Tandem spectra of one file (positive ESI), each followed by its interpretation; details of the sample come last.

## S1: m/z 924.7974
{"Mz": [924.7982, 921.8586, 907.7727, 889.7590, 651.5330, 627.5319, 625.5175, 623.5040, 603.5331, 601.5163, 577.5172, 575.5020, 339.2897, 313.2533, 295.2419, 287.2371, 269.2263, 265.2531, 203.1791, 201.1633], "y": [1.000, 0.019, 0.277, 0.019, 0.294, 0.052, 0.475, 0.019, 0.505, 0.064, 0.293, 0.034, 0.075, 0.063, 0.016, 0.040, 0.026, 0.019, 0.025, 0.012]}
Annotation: [M+NH4]+ of TG 56:6, C59H102O6 (rule-based lipid annotation). Eluted at 622 s.
Peak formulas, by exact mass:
924.7982 C59H106NO6+ (precursor)
907.7727 C59H103O6+
651.5330 C43H71O4+
627.5319 C41H71O4+
625.5175 C41H69O4+
603.5331 C39H71O4+
601.5163 C39H69O4+
577.5172 C37H69O4+
575.5020 C37H67O4+
339.2897 C21H39O3+
313.2533 C22H33O+
287.2371 C20H31O+
269.2263 C20H29+
203.1791 C15H23+

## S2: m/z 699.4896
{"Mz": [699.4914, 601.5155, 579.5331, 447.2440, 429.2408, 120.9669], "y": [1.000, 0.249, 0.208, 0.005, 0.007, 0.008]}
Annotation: Likely formula C37H73O8P ([M+Na]+, ion C37H73NaO8P+). Likely class: Glycerophospholipids. (p = 0.99). Eluted at 683 s.
Peak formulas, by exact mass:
699.4914 C37H73NaO8P+ (precursor)
601.5155 C37H70NaO4+
579.5331 C35H72NaO4+

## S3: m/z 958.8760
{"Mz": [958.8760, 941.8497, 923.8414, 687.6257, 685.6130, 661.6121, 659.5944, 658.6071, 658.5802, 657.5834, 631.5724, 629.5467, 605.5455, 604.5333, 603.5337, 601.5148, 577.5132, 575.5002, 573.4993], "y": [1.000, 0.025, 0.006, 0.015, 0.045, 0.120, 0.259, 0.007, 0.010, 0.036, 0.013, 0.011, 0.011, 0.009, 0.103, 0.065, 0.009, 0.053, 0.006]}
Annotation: Level 3: TG 58:3 | C61H112O6 | [M+NH4]+. Eluted at 665 s.
Peak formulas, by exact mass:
958.8760 C61H116NO6+ (precursor)
941.8497 C61H113O6+
687.6257 C45H83O4+
685.6130 C45H81O4+
661.6121 C43H81O4+
659.5944 C43H79O4+
657.5834 C43H77O4+
603.5337 C39H71O4+
575.5002 C37H67O4+

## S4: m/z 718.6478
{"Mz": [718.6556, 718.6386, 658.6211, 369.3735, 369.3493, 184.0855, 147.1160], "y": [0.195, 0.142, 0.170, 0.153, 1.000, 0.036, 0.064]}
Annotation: cholesteryl ester; CE 22:4; C49H80O2; [M+NH4]+. Double-bond position and branching are not determined. Eluted at 652 s.
Peak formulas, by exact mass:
718.6556 C49H84NO2+ (precursor)
369.3735 C24H49O2+
147.1160 C11H15+

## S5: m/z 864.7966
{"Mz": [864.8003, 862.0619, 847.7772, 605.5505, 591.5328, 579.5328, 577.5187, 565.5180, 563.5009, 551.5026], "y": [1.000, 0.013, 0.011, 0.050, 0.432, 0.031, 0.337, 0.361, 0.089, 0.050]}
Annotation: [M+NH4]+ of TG 51:1, C54H102O6 (rule-based lipid annotation). Only the total of carbons and double bonds is known. Eluted at 643 s.
Peak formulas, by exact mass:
864.8003 C54H106NO6+ (precursor)
605.5505 C39H73O4+
591.5328 C38H71O4+
579.5328 C37H71O4+
577.5187 C37H69O4+
565.5180 C36H69O4+
563.5009 C36H67O4+
551.5026 C35H67O4+

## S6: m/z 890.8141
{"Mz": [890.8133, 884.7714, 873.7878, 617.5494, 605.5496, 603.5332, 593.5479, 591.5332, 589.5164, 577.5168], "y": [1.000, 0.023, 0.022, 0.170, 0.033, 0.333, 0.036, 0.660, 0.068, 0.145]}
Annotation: Lipid: TG 53:2 (C56H104O6, [M+NH4]+). Sum composition; the individual chains are not resolved. Eluted at 644 s.
Peak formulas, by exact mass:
890.8133 C56H108NO6+ (precursor)
617.5494 C40H73O4+
605.5496 C39H73O4+
603.5332 C39H71O4+
593.5479 C38H73O4+
591.5332 C38H71O4+
589.5164 C38H69O4+
577.5168 C37H69O4+

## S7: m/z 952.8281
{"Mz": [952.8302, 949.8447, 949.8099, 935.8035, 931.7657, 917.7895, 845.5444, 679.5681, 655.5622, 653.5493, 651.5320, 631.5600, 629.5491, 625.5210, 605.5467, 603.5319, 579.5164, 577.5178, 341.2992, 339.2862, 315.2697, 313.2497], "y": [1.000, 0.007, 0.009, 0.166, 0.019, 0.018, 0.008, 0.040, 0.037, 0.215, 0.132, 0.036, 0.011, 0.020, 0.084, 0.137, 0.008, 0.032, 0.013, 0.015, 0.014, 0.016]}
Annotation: triacylglycerol; TG 58:6; C61H106O6; [M+NH4]+. Eluted at 635 s.
Peak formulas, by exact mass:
952.8302 C61H110NO6+ (precursor)
935.8035 C61H107O6+
679.5681 C45H75O4+
653.5493 C43H73O4+
651.5320 C43H71O4+
629.5491 C41H73O4+
625.5210 C41H69O4+
603.5319 C39H71O4+
577.5178 C37H69O4+
315.2697 C22H35O+

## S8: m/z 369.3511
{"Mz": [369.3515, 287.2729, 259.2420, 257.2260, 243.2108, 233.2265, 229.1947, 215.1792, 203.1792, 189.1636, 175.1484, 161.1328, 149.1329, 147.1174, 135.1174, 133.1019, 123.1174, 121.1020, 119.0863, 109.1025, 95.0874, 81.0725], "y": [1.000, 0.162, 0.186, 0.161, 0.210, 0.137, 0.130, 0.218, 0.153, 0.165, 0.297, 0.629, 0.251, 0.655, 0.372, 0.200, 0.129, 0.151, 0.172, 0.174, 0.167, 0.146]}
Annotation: The ion is C27H45+. Likely class: Steroids and steroid derivatives. (p = 1.00). Eluted at 654 s.
Peak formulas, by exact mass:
369.3515 C27H45+ (precursor)
287.2729 C21H35+
259.2420 C19H31+
257.2260 C19H29+
243.2108 C18H27+
233.2265 C17H29+
229.1947 C17H25+
215.1792 C16H23+
203.1792 C15H23+
189.1636 C14H21+
175.1484 C13H19+
161.1328 C12H17+
149.1329 C11H17+
147.1174 C11H15+
135.1174 C10H15+
133.1019 C10H13+
123.1174 C9H15+
121.1020 C9H13+
119.0863 C9H11+

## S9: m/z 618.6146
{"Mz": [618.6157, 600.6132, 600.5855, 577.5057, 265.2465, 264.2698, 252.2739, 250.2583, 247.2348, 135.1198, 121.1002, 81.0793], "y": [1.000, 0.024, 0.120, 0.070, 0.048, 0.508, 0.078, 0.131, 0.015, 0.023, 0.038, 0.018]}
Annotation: Cer 18:1;O2/23:0, C41H81NO3, [M+H-H2O]+; ceramide by its class-specific fragments. Eluted at 636 s.
Peak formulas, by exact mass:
618.6157 C41H80NO2+ (precursor)
600.5855 C41H76O2+•
264.2698 C18H34N+

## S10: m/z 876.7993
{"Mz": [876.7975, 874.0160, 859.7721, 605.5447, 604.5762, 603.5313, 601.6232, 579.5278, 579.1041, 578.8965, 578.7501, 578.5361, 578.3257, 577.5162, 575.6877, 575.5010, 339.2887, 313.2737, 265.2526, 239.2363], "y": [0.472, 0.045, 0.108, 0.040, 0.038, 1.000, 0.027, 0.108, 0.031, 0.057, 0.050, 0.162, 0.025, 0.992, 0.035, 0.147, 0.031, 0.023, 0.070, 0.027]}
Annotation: triacylglycerol; TG 52:2; C55H102O6; [M+NH4]+. Eluted at 637 s.
Peak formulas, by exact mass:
876.7975 C55H106NO6+ (precursor)
859.7721 C55H103O6+
603.5313 C39H71O4+
577.5162 C37H69O4+
575.5010 C37H67O4+
265.2526 C18H33O+

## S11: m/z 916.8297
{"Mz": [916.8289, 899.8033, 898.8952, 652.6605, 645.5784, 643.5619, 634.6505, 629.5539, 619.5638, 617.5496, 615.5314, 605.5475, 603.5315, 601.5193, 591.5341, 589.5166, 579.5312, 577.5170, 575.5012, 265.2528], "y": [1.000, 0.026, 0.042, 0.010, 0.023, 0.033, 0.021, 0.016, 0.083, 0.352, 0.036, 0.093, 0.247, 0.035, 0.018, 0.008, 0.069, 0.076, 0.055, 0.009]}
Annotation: triacylglycerol; TG 55:3; C58H106O6; [M+NH4]+. Eluted at 647 s.
Peak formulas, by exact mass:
916.8289 C58H110NO6+ (precursor)
899.8033 C58H107O6+
645.5784 C42H77O4+
634.6505 C42H84NO2+
629.5539 C41H73O4+
619.5638 C40H75O4+
617.5496 C40H73O4+
615.5314 C40H71O4+
605.5475 C39H73O4+
603.5315 C39H71O4+
601.5193 C39H69O4+
591.5341 C38H71O4+
577.5170 C37H69O4+
575.5012 C37H67O4+

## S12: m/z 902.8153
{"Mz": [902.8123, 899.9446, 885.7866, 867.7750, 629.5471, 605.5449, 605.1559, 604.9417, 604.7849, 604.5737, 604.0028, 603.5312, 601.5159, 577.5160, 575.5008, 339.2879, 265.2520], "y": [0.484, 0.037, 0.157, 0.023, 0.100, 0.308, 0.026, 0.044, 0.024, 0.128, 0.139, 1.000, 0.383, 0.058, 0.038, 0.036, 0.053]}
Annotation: Level 3: TG 54:3 | C57H104O6 | [M+NH4]+. Eluted at 637 s.
Peak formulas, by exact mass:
902.8123 C57H108NO6+ (precursor)
885.7866 C57H105O6+
629.5471 C41H73O4+
601.5159 C39H69O4+
577.5160 C37H69O4+
265.2520 C18H33O+

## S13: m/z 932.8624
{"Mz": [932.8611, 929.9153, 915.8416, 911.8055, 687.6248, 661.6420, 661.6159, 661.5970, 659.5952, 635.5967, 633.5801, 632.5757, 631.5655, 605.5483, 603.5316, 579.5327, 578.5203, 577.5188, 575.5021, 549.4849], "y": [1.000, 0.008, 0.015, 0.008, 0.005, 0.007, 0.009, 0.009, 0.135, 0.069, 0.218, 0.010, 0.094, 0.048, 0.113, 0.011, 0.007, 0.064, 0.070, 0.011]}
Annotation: Level 3: TG 56:2 | C59H110O6 | [M+NH4]+. Eluted at 665 s.
Peak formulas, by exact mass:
932.8611 C59H114NO6+ (precursor)
915.8416 C59H111O6+
661.6159 C43H81O4+
659.5952 C43H79O4+
635.5967 C41H79O4+
633.5801 C41H77O4+
631.5655 C41H75O4+
605.5483 C39H73O4+
603.5316 C39H71O4+
579.5327 C37H71O4+
577.5188 C37H69O4+
575.5021 C37H67O4+
549.4849 C35H65O4+

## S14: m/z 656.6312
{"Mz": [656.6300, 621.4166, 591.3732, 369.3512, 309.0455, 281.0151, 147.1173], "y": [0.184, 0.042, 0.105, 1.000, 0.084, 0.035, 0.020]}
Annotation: Lipid: CE 17:0 (C44H78O2, [M+NH4]+). The spectrum gives chain length, not branching or attachment site. Eluted at 670 s.
Peak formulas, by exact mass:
656.6300 C44H82NO2+ (precursor)
369.3512 C27H45+

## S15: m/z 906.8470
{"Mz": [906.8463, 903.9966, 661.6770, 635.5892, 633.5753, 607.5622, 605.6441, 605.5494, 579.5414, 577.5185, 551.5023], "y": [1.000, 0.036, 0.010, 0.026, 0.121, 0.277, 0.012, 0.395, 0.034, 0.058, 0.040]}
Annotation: triacylglycerol; TG 54:1; C57H108O6; [M+NH4]+. Eluted at 664 s.
Peak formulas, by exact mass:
906.8463 C57H112NO6+ (precursor)
605.5494 C39H73O4+
577.5185 C37H69O4+
551.5023 C35H67O4+

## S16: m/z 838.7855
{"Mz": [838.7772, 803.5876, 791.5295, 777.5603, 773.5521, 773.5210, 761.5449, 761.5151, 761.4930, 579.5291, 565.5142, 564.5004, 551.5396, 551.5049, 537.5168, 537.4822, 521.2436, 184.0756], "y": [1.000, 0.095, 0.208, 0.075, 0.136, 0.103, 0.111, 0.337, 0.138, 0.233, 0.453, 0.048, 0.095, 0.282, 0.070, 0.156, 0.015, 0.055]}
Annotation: Level 3: TG 49:0 | C52H100O6 | [M+NH4]+. Eluted at 642 s.
Peak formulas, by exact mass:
838.7772 C52H104NO6+ (precursor)
551.5396 C36H71O3+
551.5049 C35H67O4+

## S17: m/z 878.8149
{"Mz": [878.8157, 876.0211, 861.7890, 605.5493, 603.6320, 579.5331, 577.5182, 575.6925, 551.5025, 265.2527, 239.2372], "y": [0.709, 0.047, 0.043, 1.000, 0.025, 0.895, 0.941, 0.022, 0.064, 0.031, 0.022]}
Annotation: triacylglycerol; TG 52:1; C55H104O6; [M+NH4]+. Eluted at 647 s.
Peak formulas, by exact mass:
878.8157 C55H108NO6+ (precursor)
861.7890 C55H105O6+
605.5493 C39H73O4+
579.5331 C37H71O4+
577.5182 C37H69O4+
551.5025 C35H67O4+

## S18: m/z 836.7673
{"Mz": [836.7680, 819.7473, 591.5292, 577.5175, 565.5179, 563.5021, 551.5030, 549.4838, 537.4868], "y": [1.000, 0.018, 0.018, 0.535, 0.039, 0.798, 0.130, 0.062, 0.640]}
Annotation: Lipid: TG 49:1 (C52H98O6, [M+NH4]+). Eluted at 626 s.
Peak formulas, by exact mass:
836.7680 C52H102NO6+ (precursor)
577.5175 C37H69O4+
565.5179 C36H69O4+
563.5021 C36H67O4+
551.5030 C35H67O4+
537.4868 C34H65O4+

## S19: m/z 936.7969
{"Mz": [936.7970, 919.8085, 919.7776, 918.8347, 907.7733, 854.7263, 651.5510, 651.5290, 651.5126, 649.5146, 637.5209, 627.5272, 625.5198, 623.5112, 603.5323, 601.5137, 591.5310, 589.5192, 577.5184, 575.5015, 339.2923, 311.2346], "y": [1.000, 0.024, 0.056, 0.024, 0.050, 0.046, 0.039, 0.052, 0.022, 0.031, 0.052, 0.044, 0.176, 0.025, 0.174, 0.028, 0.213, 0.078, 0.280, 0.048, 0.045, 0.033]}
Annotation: Lipid: TG 57:7 (C60H102O6, [M+NH4]+). Eluted at 622 s.
Peak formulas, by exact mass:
936.7970 C60H106NO6+ (precursor)
919.7776 C60H103O6+
907.7733 C59H103O6+
854.7263 C54H96NO6+
637.5209 C42H69O4+
625.5198 C41H69O4+
603.5323 C39H71O4+
589.5192 C38H69O4+
577.5184 C37H69O4+
575.5015 C37H67O4+
339.2923 C24H37N+•

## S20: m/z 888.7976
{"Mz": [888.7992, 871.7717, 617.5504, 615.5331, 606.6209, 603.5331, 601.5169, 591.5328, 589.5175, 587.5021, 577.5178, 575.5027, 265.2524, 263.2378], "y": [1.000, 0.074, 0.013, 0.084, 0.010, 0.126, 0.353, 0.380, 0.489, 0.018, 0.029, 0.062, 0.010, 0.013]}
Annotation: Level 3: TG 53:3 | C56H102O6 | [M+NH4]+. Eluted at 632 s.
Peak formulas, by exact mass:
888.7992 C56H106NO6+ (precursor)
871.7717 C56H103O6+
615.5331 C40H71O4+
603.5331 C39H71O4+
601.5169 C39H69O4+
591.5328 C38H71O4+
589.5175 C38H69O4+
577.5178 C37H69O4+
575.5027 C37H67O4+

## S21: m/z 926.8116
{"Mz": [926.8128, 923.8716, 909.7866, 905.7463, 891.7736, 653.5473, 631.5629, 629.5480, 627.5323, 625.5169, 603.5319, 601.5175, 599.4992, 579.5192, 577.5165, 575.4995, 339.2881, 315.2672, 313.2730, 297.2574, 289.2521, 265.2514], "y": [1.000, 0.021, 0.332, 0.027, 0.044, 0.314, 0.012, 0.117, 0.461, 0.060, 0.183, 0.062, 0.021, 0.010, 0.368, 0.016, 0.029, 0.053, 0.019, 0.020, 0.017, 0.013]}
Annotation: Lipid: TG 56:5 (C59H104O6, [M+NH4]+). Sum composition; the individual chains are not resolved. Eluted at 630 s.
Peak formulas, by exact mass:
926.8128 C59H108NO6+ (precursor)
909.7866 C59H105O6+
653.5473 C43H73O4+
629.5480 C41H73O4+
627.5323 C41H71O4+
625.5169 C41H69O4+
603.5319 C39H71O4+
601.5175 C39H69O4+
577.5165 C37H69O4+
339.2881 C21H39O3+
315.2672 C22H35O+
313.2730 C19H37O3+
297.2574 C22H33+

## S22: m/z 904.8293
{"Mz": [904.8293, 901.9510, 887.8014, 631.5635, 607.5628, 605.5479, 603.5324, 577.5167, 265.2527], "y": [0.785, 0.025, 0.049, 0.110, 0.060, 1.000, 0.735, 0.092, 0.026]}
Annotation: Level 3: TG 54:2 | C57H106O6 | [M+NH4]+. Eluted at 650 s.
Peak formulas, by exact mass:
904.8293 C57H110NO6+ (precursor)
887.8014 C57H107O6+
631.5635 C41H75O4+
607.5628 C39H75O4+
605.5479 C39H73O4+
603.5324 C39H71O4+
577.5167 C37H69O4+

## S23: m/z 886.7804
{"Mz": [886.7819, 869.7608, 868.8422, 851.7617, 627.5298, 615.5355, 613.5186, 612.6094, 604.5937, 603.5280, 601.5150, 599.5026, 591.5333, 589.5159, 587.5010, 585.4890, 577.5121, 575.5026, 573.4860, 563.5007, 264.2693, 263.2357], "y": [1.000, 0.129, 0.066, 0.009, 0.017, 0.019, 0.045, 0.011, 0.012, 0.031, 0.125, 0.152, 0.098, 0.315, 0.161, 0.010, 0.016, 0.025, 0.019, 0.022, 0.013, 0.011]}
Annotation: Level 3: TG 53:4 | C56H100O6 | [M+NH4]+. Only the total of carbons and double bonds is known. Eluted at 622 s.
Peak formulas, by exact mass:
886.7819 C56H104NO6+ (precursor)
869.7608 C56H101O6+
615.5355 C40H71O4+
613.5186 C40H69O4+
599.5026 C39H67O4+
591.5333 C38H71O4+
589.5159 C38H69O4+
587.5010 C38H67O4+
575.5026 C37H67O4+
573.4860 C37H65O4+
563.5007 C36H67O4+
264.2693 C18H34N+

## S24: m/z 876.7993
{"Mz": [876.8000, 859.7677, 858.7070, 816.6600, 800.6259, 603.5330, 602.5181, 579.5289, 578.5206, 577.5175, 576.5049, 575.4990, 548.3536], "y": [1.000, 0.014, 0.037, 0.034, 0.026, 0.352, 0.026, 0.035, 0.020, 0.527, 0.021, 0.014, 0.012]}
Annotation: triacylglycerol; TG 52:2; C55H102O6; [M+NH4]+. Eluted at 725 s.
Peak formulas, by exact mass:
876.8000 C55H106NO6+ (precursor)
603.5330 C39H71O4+
577.5175 C37H69O4+

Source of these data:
Study organism: Homo sapiens/Rattus norvegicus
Method: QTOF positive mode
Dataset: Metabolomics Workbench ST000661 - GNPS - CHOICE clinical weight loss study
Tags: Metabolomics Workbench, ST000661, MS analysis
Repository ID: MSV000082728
